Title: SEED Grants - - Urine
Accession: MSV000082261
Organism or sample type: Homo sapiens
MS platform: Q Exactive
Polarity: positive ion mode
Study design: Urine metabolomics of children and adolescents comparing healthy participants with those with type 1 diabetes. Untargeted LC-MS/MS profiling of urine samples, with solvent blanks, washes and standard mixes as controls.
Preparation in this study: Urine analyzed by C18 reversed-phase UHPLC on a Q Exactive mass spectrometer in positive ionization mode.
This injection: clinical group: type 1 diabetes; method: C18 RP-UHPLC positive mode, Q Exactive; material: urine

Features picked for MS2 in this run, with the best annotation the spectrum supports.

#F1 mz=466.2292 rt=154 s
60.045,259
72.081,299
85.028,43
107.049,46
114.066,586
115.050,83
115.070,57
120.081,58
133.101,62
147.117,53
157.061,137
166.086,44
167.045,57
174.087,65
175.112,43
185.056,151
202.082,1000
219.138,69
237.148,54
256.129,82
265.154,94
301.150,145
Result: Assigned ions: 202.082 C7H12N3O4+, 114.066 C4H8N3O+, 72.081 C4H10N+. Likely formula C21H31N5O7 ([M+H]+, ion C21H32N5O7+). Class: Polypeptides.
Structure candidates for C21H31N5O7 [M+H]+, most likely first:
  CC(C)C(NC(=O)C(CC(N)=O)NC(=O)C(N)CO)C(=O)NC(Cc1ccccc1)C(=O)O (in silico) (0.22)
  none of these (0.78)

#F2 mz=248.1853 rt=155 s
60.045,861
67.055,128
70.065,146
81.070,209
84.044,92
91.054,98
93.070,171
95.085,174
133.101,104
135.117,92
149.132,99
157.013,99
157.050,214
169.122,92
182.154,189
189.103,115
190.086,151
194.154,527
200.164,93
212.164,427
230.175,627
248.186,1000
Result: Fragments: 230.175 C12H24NO3+, 60.045 C2H6NO+. Likely formula C12H25NO4 ([M+H]+, ion C12H26NO4+).

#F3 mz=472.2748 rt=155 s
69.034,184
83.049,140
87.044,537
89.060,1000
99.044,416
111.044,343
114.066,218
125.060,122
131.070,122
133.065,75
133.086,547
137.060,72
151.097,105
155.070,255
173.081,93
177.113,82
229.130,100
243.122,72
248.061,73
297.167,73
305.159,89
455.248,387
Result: Likely formula C20H38O11 ([M+NH4]+, ion C20H42NO11+).
Structure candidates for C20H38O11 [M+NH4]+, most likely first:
  OCCOCCOCCOCCOC1COC2C(OCCOCCOCCO)COC12 (in silico) (0.12)
  OCCOCCOCCOCCOC=COC=COCCOCCOCCOCCO (in silico) (0.03)
  none of these (0.85)

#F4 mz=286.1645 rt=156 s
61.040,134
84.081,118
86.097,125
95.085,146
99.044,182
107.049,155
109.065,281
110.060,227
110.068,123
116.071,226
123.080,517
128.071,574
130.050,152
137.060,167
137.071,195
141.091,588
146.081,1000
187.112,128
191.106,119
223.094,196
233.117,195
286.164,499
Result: Likely formula C14H23NO5 ([M+H]+, ion C14H24NO5+).
Structure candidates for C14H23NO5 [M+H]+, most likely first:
  CC1CCC(CCC(=O)N2CCC(O)(C(=O)O)CC2)O1 (0.14)
  2-[4-[3-(oxan-2-yl)propanoyl]morpholin-2-yl]acetic acid, O=C(O)CC1CN(C(=O)CCC2CCCCO2)CCO1 (0.04)
  none of these (0.82)

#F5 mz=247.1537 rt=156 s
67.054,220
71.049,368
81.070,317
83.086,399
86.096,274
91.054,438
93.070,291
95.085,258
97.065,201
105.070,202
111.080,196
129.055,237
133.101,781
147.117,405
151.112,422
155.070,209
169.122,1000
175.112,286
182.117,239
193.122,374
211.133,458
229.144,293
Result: Level 4: C12H22O5 | [M+H]+.

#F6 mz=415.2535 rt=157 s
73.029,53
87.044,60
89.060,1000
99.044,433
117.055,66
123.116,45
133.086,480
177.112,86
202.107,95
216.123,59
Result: Fragment formulas: 133.086 C6H13O3+, 89.060 C4H9O2+. Best structure, with high confidence: Nonaethylene glycol, OCCOCCOCCOCCOCCOCCOCCOCCOCCO (C18H38O10, [M+H]+). Class: Organooxygen compounds.
Structure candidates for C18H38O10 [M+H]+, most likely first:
  Nonaethylene glycol, OCCOCCOCCOCCOCCOCCOCCOCCOCCO (0.92)
  none of these (0.08)

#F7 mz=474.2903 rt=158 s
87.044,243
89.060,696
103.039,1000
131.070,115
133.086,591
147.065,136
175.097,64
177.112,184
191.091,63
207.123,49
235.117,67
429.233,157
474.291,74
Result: Likely formula C20H40O11 ([M+NH4]+, ion C20H44NO11+).
Structure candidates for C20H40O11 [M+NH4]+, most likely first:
  CCOC(=O)COCCOCCOCCOCCOCCOCCOCCOCCO (in silico) (0.19)
  none of these (0.81)

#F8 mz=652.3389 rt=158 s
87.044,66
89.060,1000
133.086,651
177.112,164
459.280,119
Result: Assigned ions: 177.112 C8H17O4+, 133.086 C6H13O3+, 89.060 C4H9O2+. Likely formula C26H50O17 ([M+NH4]+, ion C26H54NO17+). Class: Organooxygen compounds.
Structure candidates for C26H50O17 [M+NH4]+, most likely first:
  O=C(O)C1OC(OCCOCCOCCOCCOCCOCCOCCOCCOCCOCCO)C(O)C(O)C1O (in silico) (0.15)
  none of these (0.85)
